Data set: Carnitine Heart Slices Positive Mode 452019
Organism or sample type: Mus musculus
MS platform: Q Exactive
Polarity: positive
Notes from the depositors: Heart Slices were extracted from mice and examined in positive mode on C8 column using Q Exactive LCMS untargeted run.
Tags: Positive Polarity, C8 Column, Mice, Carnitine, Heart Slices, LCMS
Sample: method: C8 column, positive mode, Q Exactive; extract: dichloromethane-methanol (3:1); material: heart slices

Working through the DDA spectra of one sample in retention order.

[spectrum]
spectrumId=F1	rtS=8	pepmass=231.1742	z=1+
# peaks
67.0549 = 742 = C5H7+
79.0549 = 609 = C6H7+
81.0704 = 828 = C6H9+
91.0546 = 802 = C7H7+
93.0703 = 654 = C7H9+
95.0859 = 831 = C7H11+
105.0704 = 775 = C8H9+
119.0856 = 583 = C9H11+
131.0857 = 547 = C10H11+
231.1741 = 1000 = C16H23O+ (precursor)
Assignment: Composition C16H23O+; not identified further. (p = 1.00)

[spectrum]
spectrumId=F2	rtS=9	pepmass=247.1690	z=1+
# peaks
67.0549 = 636 = C5H7+
79.0548 = 730 = C6H7+
81.0704 = 1000 = C6H9+
91.0546 = 538 = C7H7+
93.0703 = 646 = C7H9+
95.0859 = 716 = C7H11+
105.0702 = 513 = C8H9+
107.0856 = 408 = C8H11+
121.1012 = 471 = C9H13+
135.1166 = 446 = C10H15+
Assignment: Composition C16H23O2+; not identified further. (p = 1.00)

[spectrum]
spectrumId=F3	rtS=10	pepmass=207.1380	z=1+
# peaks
67.0548 = 780 = C5H7+
69.0705 = 437 = C5H9+
79.0547 = 604 = C6H7+
81.0704 = 1000 = C6H9+
91.0546 = 710 = C7H7+
93.0703 = 667 = C7H9+
95.0858 = 830 = C7H11+
105.0701 = 469 = C8H9+
107.0857 = 400 = C8H11+
119.0857 = 402 = C9H11+ loss of C4H8O2
Assignment: Composition C13H19O2+; not identified further. (p = 1.00)

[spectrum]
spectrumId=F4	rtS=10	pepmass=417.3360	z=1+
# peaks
67.0548 = 386 = C5H7+
69.0705 = 398 = C5H9+
81.0704 = 750 = C6H9+
83.0861 = 326 = C6H11+
93.0702 = 323 = C7H9+
95.0859 = 1000 = C7H11+
105.0700 = 398 = C8H9+
107.0858 = 384 = C8H11+
109.1016 = 386 = C8H13+
398.3425 = 387
Assignment: Composition C27H45O3+; not identified further. (p = 1.00)

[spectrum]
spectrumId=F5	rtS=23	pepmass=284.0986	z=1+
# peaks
69.0705 = 51 = C5H9+
84.0449 = 114 = C4H6NO+
130.0499 = 72 = C5H8NO3+
135.0300 = 47
137.0458 = 446
147.0763 = 43 = C5H11N2O3+
148.0604 = 96 = C5H10NO4+
150.0773 = 124
152.0566 = 1000 = C5H6N5O+
153.0409 = 118 = C5H5N4O2+
Assignment: Ion C10H14N5O5+, likely [M+H]+ of C10H13N5O5; structure open. Class: Purine nucleosides. (p = 0.98).
Chance of each structure for C10H13N5O5 [M+H]+: Guanosine, Nc1nc2c(ncn2C2OC(CO)C(O)C2O)c(=O)[nH]1 12% | O=c1[nH]c(NC2OCC(O)C(O)C2O)nc2nc[nH]c12 5% | Crotonoside, Nc1nc(O)nc2c1ncn2C1OC(CO)C(O)C1O 3% | something else 80%

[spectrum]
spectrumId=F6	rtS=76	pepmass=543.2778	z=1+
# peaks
70.0658 = 1000 = C4H8N+
72.0813 = 237 = C4H10N+
133.0605 = 80 = C4H9N2O3+
136.0616 = 77
169.1333 = 347 = C9H17N2O+
197.1283 = 186 = C10H17N2O2+
215.1020 = 36
312.1556 = 135 = C14H22N3O5+
329.1808 = 392 = C13H29O9+
330.1833 = 78
Assignment: Ion C23H39N6O9+, likely [M+H]+ of C23H38N6O9; structure open. Class: Polypeptides. (p = 0.98).
Chance of each structure for C23H38N6O9 [M+H]+: CC(C)C(N)C(=O)NC(CC(=O)O)C(=O)N1CCCC1C(=O)NC(C(=O)NC(CC(N)=O)C(=O)O)C(C)C (in silico) 20% | something else 80%

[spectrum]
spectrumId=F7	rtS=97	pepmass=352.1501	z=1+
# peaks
70.0657 = 166 = C4H8N+
120.0809 = 1000 = C8H10N+
121.0287 = 199 = C7H5O2+
137.0459 = 391
141.0658 = 418 = C6H9N2O2+
159.0762 = 184 = C6H11N2O3+
166.0861 = 676 = C9H12NO2+
181.9794 = 291
187.0712 = 296 = C7H11N2O4+
274.0912 = 405
Assignment: Ion C16H22N3O6+, likely [M+H]+ of C16H21N3O6; structure open. (p = 0.99).
Chance of each structure for C16H21N3O6 [M+H]+: Ala-Asp-Phe, CC(N)C(=O)NC(CC(=O)O)C(=O)NC(Cc1ccccc1)C(=O)O 40% | Glu-Gly-Phe, NC(CCC(=O)O)C(=O)NCC(=O)NC(Cc1ccccc1)C(=O)O 4% | something else 56%

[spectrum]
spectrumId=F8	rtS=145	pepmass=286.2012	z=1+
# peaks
60.0814 = 80 = C3H10N+
65.0392 = 78 = C5H5+
68.0501 = 99 = C4H6N+
81.0704 = 76 = C6H9+
85.0288 = 783 = C4H5O2+
92.0498 = 364 = C6H6N+
108.0446 = 662 = C6H6NO+
113.0599 = 92 = C6H9O2+
156.0112 = 1000
286.2010 = 322 = C15H28NO4+ (precursor)
Assignment: Level 3: CAR 8:1 | C15H27NO4 | [M+H]+.

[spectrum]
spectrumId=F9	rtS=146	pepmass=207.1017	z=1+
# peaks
79.0547 = 706 = C6H7+
81.0704 = 606 = C6H9+
91.0546 = 953 = C7H7+
93.0703 = 533 = C7H9+
105.0701 = 800 = C8H9+
117.0700 = 452 = C9H9+ loss of C3H6O3
119.0856 = 723 = C9H11+ loss of C3H4O3
145.1010 = 450 = C11H13+ loss of CH2O3
147.0803 = 1000 = C10H11O+ loss of C2H4O2
207.1008 = 563 = C12H15O3+ (precursor)
Assignment: Composition C12H15O3+; not identified further. (p = 1.00)

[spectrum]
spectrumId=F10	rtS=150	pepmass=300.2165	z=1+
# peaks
60.0815 = 106 = C3H10N+
67.0549 = 116 = C5H7+
79.0548 = 146 = C6H7+
81.0704 = 127 = C6H9+
85.0289 = 1000 = C4H5O2+
91.0546 = 158 = C7H7+
93.0703 = 121 = C7H9+
105.0702 = 113 = C8H9+
131.0856 = 102 = C10H11+
300.2172 = 237 = C16H30NO4+ (precursor)
Assignment: Composition C16H30NO4+; not identified further. (p = 0.99)

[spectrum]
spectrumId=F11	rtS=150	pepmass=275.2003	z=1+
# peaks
67.0549 = 262 = C5H7+
79.0548 = 275 = C6H7+
81.0704 = 335 = C6H9+
91.0546 = 433 = C7H7+
93.0703 = 258 = C7H9+
105.0702 = 542 = C8H9+
119.0857 = 341 = C9H11+
133.1012 = 274 = C10H13+
137.0458 = 288
275.2002 = 1000 = C18H27O2+ (precursor)
Assignment: Composition C18H27O2+; not identified further. Class: Fatty Acyls. (p = 1.00)

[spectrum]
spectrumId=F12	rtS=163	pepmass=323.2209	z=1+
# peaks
67.0548 = 237 = C5H7+
79.0548 = 354 = C6H7+
81.0340 = 137 = C5H5O+
81.0704 = 1000 = C6H9+
91.0546 = 162 = C7H7+
93.0703 = 280 = C7H9+
95.0859 = 209 = C7H11+
109.0650 = 591 = C7H9O+
305.2116 = 297 = C19H29O3+ loss of H2O
323.2209 = 183 = C19H31O4+ (precursor)
Assignment: Composition C19H31O4+; not identified further. (p = 1.00)
